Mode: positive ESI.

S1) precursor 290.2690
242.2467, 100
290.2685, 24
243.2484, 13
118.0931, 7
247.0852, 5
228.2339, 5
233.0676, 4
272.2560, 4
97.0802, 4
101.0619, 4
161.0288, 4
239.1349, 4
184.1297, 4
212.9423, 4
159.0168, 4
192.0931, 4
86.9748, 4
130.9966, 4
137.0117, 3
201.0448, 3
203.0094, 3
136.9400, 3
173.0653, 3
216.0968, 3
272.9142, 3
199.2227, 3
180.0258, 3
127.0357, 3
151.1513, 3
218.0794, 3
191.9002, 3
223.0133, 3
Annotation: Composition C16H36NO3+; not identified further. Estimated probability 0.90. Retention time: 5.4 min.
Fragment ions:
- 290.2685: C16H36NO3+ precursor
- 272.2560: C16H34NO2+ (loss of H2O)
- 242.2467: C15H32NO+ (loss of CH4O2)

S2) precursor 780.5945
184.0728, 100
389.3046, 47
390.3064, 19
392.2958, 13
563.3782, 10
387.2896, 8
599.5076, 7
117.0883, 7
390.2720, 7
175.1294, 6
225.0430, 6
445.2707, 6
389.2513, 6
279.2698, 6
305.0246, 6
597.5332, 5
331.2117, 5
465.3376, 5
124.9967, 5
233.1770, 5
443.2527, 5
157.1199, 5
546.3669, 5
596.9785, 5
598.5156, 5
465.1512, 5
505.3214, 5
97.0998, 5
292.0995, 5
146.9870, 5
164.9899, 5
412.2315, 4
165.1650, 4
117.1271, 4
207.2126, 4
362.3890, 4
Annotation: Formula only (level 4): ion C45H83NO7P+; adduct uncertain. Retention time: 9.6 min.
Fragment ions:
- 598.5156: C39H68NO3+ (loss of C6H15O4P)
- 597.5332: C37H74O3P+ (loss of C8H9NO4)
- 445.2707: C23H42O6P+
- 443.2527: C23H40O6P+
- 389.3046: C25H41O3+
- 184.0728: C5H15NO4P+
- 117.1271: C7H17O+
- 97.0998: C7H13+

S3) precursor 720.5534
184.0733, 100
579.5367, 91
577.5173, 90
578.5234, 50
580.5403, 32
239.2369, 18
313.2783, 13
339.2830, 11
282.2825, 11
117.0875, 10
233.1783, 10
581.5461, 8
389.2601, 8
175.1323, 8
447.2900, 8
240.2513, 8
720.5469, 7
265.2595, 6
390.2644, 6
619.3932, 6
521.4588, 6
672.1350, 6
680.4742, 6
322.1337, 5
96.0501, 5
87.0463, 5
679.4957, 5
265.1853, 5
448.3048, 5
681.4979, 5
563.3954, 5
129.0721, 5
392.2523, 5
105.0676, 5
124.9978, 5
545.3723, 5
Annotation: Composition C39H79NO8P+; not identified further. Class: Glycerophospholipids. Estimated probability 0.99. Retention time: 9.2 min.
Fragment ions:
- 720.5469: C39H79NO8P+ precursor
- 578.5234: C33H73NO4P+ (loss of C6H6O4)
- 577.5173: C37H69O4+ (loss of C2H10NO4P)
- 392.2523: C19H39NO5P+
- 239.2369: C16H31O+
- 184.0733: C5H15NO4P+
- 175.1323: C9H19O3+

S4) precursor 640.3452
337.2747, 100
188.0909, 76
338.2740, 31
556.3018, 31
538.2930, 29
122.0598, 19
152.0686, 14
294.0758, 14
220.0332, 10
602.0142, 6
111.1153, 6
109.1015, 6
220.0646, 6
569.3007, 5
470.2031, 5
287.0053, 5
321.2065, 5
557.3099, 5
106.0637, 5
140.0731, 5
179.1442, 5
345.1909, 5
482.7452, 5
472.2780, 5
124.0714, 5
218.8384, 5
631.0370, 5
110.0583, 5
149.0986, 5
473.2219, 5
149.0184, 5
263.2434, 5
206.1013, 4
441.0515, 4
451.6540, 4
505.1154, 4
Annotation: Ion C29H55NO12P+, likely [M+H]+ of C29H54NO12P; structure open. Class: Glycerophospholipids. Estimated probability 0.93. Retention time: 6.2 min.
Chance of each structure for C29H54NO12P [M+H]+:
- CCCCCC=CCC=CCCCCCCCC(=O)OCC(O)COP(=O)(O)OCCNCC1(O)OCC(O)C(O)C1O (0.44)
- CCCCCC=CCC=CCCCCCCCC(=O)OC(CO)COP(=O)(O)OCCNCC1(O)OCC(O)C(O)C1O (0.27)
- Hexosyl LPE 18:2, CCCCCC=CCC=CCCCCCCCC(=O)OC(CO)COP(=O)(O)OCCNC1OC(CO)C(O)C(O)C1O (0.06)
- not listed (0.23)
Fragment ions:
- 556.3018: C28H47NO8P+ (loss of CH8O4)
- 538.2930: C28H45NO7P+ (loss of CH10O5)
- 345.1909: C17H29O7+
- 337.2747: C24H35N+•
- 294.0758: C17H12NO4+
- 206.1013: C8H16NO5+
- 188.0909: C8H14NO4+
- 122.0598: C7H8NO+
- 111.1153: C8H15+
- 109.1015: C8H13+
- 106.0637: C7H8N+

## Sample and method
Organism: Homo sapiens
MS platform: maXis
Run details: material: breast milk; method: positive ESI, C18 RP-UPLC, maXis Impact, 10 uL injection; clinical group: healthy; extract: methanol-water (4:1)
Tags: breast milk, GNPS, SEED CMI
